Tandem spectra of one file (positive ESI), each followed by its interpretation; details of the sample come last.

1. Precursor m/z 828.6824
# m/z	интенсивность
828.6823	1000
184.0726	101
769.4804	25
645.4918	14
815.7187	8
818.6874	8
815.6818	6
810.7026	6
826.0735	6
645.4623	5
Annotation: Lipid: PC O-40:2 (C48H94NO7P, [M+H]+). Retention 8.2 min.
Peaks:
  184.0726 = C5H15NO4P+
  828.6823 = precursor

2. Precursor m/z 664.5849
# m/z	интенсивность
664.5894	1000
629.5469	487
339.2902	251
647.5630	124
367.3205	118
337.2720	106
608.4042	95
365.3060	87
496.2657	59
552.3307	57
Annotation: Fragments are those of a diacylglycerol. Mass fits DG 38:3, C41H74O5, as [M+NH4]+. Retention 8.3 min.
Peaks:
  337.2720 = C21H37O3+
  339.2902 = C21H39O3+
  365.3060 = C23H41O3+
  367.3205 = C23H43O3+
  629.5469 = C41H73O4+ (loss of H2O + NH3)
  647.5630 = C41H75O5+ (loss of NH3)
  664.5894 = precursor

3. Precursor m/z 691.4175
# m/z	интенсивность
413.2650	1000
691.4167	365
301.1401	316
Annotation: Ion formula C40H60NaO8+; adduct and structure open. Confidence 0.90. Retention 8.4 min.
Peaks:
  301.1401 = C16H22NaO4+
  413.2650 = C24H38NaO4+
  691.4167 = precursor

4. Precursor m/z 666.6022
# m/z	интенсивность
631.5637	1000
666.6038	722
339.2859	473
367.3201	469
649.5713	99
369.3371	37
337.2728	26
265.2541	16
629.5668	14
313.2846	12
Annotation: C41H80NO5+; most likely C41H76O5 as [M+NH4]+. No structure assigned. Class: Glycerolipids. Confidence 0.99. Retention 8.6 min.
Peaks:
  367.3201 = C23H43O3+
  631.5637 = C41H75O4+ (loss of H2O + NH3)
  666.6038 = precursor

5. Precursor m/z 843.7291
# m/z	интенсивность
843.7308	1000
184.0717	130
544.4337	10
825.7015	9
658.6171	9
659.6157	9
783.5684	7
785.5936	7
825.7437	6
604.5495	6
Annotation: SM 44:1;O2, C49H99N2O6P, [M+H]+; sphingomyelin by its class-specific fragments. Sum composition; the individual chains are not resolved. Retention 8.8 min.

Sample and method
Sample origin: Mus musculus
Treatment: control diet
Time: 16 weeks of age
Material: plasma
Strain: C57BL/6
Dataset: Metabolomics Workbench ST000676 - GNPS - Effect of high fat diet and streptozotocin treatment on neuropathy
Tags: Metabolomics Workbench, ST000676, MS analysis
